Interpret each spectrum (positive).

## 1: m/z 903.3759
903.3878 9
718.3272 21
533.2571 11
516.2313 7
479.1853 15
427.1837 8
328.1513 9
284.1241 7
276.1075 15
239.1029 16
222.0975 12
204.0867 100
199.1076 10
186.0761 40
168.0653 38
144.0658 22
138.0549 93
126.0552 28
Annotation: No annotation. Eluted at 2.4 min.

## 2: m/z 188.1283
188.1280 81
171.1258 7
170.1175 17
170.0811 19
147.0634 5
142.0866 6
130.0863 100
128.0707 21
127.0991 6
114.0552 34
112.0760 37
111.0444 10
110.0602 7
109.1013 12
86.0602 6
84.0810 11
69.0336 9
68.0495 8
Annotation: Likely formula C9H17NO3 ([M+H]+, ion C9H18NO3+). Eluted at 2.4 min.
Chance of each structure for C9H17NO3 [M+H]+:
  CC(=O)CC(C)NCCCC(=O)O, p=0.34
  CC(=O)CC(C)NC(C)(C)C(=O)O, p=0.11
  none of these, p=0.55
Fragment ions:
  188.1280 C9H18NO3+ (precursor)
  170.1175 C9H16NO2+ (H2O lost)
  142.0866 C7H12NO2+ (C2H6O lost)
  130.0863 C6H12NO2+ (C3H6O lost)
  128.0707 C6H10NO2+ (C3H8O lost)
  114.0552 C5H8NO2+ (C4H10O lost)
  112.0760 C6H10NO+ (C3H8O2 lost)
  111.0444 C6H7O2+ (C3H11NO lost)
  110.0602 C6H8NO+ (C3H10O2 lost)
  109.1013 C8H13+ (CH5NO3 lost)
  86.0602 C4H8NO+
  84.0810 C5H10N+
  69.0336 C4H5O+
  68.0495 C4H6N+

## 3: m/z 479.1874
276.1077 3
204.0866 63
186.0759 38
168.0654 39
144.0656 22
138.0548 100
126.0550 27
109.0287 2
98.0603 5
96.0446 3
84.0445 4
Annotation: Composition C19H31N2O12+; not identified further. Eluted at 2.4 min.
Fragment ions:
  204.0866 C8H14NO5+
  186.0759 C8H12NO4+
  168.0654 C8H10NO3+
  144.0656 C6H10NO3+
  138.0548 C7H8NO2+
  126.0550 C6H8NO2+
  98.0603 C5H8NO+
  84.0445 C4H6NO+

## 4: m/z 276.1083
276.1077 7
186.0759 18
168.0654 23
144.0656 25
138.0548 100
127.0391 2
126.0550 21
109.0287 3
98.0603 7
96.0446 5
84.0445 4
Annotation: Composition C11H18NO7+; not identified further. Eluted at 2.5 min.
Fragment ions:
  276.1077 C11H18NO7+ (precursor)
  186.0759 C8H12NO4+ (C3H6O3 lost)
  168.0654 C8H10NO3+
  144.0656 C6H10NO3+
  138.0548 C7H8NO2+
  126.0550 C6H8NO2+
  98.0603 C5H8NO+
  96.0446 C5H6NO+
  84.0445 C4H6NO+

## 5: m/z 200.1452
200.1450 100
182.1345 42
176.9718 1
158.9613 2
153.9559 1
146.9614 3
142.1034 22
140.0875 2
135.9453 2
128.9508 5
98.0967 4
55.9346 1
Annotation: Level 2: Triisopropanolamine borate | C9H18BNO3 | [M+H]+ | CC1CN2CC(C)OB(O1)OC(C)C2. Eluted at 2.5 min.

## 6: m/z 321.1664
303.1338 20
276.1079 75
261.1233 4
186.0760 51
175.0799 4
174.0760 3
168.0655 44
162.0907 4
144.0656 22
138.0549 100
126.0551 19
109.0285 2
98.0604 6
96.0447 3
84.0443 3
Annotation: Composition C13H25N2O7+; not identified further. Eluted at 2.5 min.
Fragment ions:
  276.1079 C11H18NO7+ (C2H7N lost)
  186.0760 C8H12NO4+
  168.0655 C8H10NO3+
  144.0656 C6H10NO3+
  138.0549 C7H8NO2+
  126.0551 C6H8NO2+
  98.0604 C5H8NO+

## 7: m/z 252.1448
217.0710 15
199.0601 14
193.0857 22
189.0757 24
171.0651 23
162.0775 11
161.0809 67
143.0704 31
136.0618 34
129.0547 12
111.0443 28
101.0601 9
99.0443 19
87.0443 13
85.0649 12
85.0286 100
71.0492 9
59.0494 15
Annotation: Likely formula C10H18O6 ([M+NH4]+, ion C10H22NO6+). Eluted at 2.5 min.
Fragment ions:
  189.0757 C8H13O5+ (C2H9NO lost)
  171.0651 C8H11O4+ (C2H11NO2 lost)
  161.0809 C7H13O4+ (C3H9NO2 lost)
  143.0704 C7H11O3+
  129.0547 C6H9O3+
  111.0443 C6H7O2+
  101.0601 C5H9O2+
  99.0443 C5H7O2+
  87.0443 C4H7O2+
  85.0649 C5H9O+
  85.0286 C4H5O2+
  71.0492 C4H7O+
  59.0494 C3H7O+

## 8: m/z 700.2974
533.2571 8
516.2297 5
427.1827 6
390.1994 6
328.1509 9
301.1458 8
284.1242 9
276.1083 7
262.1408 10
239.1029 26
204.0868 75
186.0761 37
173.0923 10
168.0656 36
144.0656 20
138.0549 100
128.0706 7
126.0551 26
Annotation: Not annotated. Eluted at 2.5 min.

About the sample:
Study organism: Cyanobacteria
Acquired on: Q Exactive
Preparation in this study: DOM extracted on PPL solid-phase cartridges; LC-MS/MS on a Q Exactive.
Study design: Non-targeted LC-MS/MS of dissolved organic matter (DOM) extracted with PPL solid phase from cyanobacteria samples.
Material: dissolved organic matter PPL extract
Extract: PPL solid phase extraction
Data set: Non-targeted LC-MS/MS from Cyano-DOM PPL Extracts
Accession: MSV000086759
